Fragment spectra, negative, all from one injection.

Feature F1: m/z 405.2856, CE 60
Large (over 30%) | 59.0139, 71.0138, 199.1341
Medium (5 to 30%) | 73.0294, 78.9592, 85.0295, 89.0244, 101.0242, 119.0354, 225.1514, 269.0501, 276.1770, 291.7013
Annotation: Composition C21H41O7-; not identified further. RT 7.6 min.
Assigned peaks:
199.1341 C11H19O3-
119.0354 C4H7O4-
101.0242 C4H5O3-
89.0244 C3H5O3-
85.0295 C4H5O2-
73.0294 C3H5O2-
71.0138 C3H3O2-
59.0139 C2H3O2-

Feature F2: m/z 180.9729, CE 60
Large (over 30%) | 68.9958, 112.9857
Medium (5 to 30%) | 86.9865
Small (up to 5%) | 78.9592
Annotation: Unassigned. RT 7.5 min.

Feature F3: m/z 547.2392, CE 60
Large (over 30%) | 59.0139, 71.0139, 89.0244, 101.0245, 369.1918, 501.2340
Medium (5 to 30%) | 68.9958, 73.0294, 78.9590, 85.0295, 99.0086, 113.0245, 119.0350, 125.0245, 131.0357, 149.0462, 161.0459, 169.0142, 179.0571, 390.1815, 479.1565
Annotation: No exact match. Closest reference: [(1S,5R)-6,6-Dimethylbicyclo[3.1.1]hept-2-en-2-yl]methyl 6-O-alpha-L-arabinopyranosyl-beta-D-glucopyranoside, CC1(C)C2CC=C(COC3OC(COC4OCC(O)C(O)C4O)C(O)C(O)C3O)C1C2 ([M+HCOO]- 491.2134), shifted by +56.0262 (+C3H4O). That gives C24H38O11 ([M+HCOO]-). The link is tentative. RT 7.6 min.
Assigned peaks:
501.2340 C24H37O11- (CH2O2 lost)
369.1918 C19H29O7-
161.0459 C6H9O5-
149.0462 C5H9O5-
131.0357 C5H7O4-
113.0245 C5H5O3-
101.0245 C4H5O3-
89.0244 C3H5O3-
85.0295 C4H5O2-
73.0294 C3H5O2-
71.0139 C3H3O2-
59.0139 C2H3O2-

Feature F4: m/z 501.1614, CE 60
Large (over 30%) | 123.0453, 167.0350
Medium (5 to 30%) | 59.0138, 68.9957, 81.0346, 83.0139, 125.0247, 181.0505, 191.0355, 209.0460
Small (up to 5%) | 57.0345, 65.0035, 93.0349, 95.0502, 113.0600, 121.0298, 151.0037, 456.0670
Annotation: Composition C22H29O13-; not identified further. RT 7.6 min.
Assigned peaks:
209.0460 C10H9O5-
191.0355 C10H7O4-
181.0505 C9H9O4-
167.0350 C8H7O4-
125.0247 C6H5O3-
123.0453 C7H7O2-
83.0139 C4H3O2-
81.0346 C5H5O-
59.0138 C2H3O2-
57.0345 C3H5O-

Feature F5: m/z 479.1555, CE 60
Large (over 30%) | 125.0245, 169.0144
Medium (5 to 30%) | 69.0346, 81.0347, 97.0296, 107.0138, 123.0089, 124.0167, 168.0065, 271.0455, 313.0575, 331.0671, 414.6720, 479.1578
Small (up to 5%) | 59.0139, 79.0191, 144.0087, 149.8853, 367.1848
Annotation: Likely formula C23H28O11 ([M-H]-, ion C23H27O11-). RT 7.6 min.
Assigned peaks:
479.1578 precursor
331.0671 C13H15O10-
313.0575 C13H13O9-
271.0455 C11H11O8-
169.0144 C7H5O5-
125.0245 C6H5O3-
124.0167 C6H4O3-•
97.0296 C5H5O2-
81.0347 C5H5O-
79.0191 C5H3O-
69.0346 C4H5O-
59.0139 C2H3O2-

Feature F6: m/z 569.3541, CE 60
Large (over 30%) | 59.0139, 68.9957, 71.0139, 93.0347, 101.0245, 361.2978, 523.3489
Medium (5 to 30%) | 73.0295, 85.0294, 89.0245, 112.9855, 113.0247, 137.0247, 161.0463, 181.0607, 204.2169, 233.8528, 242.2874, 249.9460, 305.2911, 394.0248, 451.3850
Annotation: Composition C27H53O12-; not identified further. RT 7.4 min.
Assigned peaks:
523.3489 C26H51O10- (CH2O2 lost)
161.0463 C6H9O5-
137.0247 C7H5O3-
113.0247 C5H5O3-
101.0245 C4H5O3-
93.0347 C6H5O-
89.0245 C3H5O3-
85.0294 C4H5O2-
73.0295 C3H5O2-
71.0139 C3H3O2-
59.0139 C2H3O2-

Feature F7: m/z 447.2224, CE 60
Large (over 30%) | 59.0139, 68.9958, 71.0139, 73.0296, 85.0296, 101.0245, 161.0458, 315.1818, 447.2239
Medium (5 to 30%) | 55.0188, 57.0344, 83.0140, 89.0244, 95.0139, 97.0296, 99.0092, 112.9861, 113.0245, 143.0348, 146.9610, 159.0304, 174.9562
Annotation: Composition C21H35O10-; not identified further. Class: Prenol lipids. RT 7.5 min.
Assigned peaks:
447.2239 precursor
315.1818 C16H27O6-
161.0458 C6H9O5-
159.0304 C6H7O5-
143.0348 C6H7O4-
113.0245 C5H5O3-
101.0245 C4H5O3-
99.0092 C4H3O3-
97.0296 C5H5O2-
95.0139 C5H3O2-
89.0244 C3H5O3-
85.0296 C4H5O2-
83.0140 C4H3O2-
73.0296 C3H5O2-
71.0139 C3H3O2-
59.0139 C2H3O2-
57.0344 C3H5O-
55.0188 C3H3O-

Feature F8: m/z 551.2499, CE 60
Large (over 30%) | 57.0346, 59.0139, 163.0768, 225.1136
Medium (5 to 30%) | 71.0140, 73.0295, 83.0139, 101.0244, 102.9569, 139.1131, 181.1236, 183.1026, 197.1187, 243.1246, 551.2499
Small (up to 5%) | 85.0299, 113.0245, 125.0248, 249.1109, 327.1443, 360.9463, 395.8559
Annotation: Composition C28H39O11-; not identified further. RT 7.5 min.
Assigned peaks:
551.2499 precursor
327.1443 C16H23O7-
243.1246 C12H19O5-
225.1136 C12H17O4-
197.1187 C11H17O3-
183.1026 C10H15O3-
181.1236 C11H17O2-
163.0768 C10H11O2-
139.1131 C9H15O-
125.0248 C6H5O3-
113.0245 C5H5O3-
101.0244 C4H5O3-
85.0299 C4H5O2-
83.0139 C4H3O2-
73.0295 C3H5O2-
71.0140 C3H3O2-
59.0139 C2H3O2-
57.0346 C3H5O-

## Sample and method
Sample origin: Quercus ilex
Instrument: Thermo Q Exactive Orbitrap
Material: leaf
Treatment: combined stress (P. cinnamomi inoculation plus drought)
Time: day 12
Method: negative mode
Sample: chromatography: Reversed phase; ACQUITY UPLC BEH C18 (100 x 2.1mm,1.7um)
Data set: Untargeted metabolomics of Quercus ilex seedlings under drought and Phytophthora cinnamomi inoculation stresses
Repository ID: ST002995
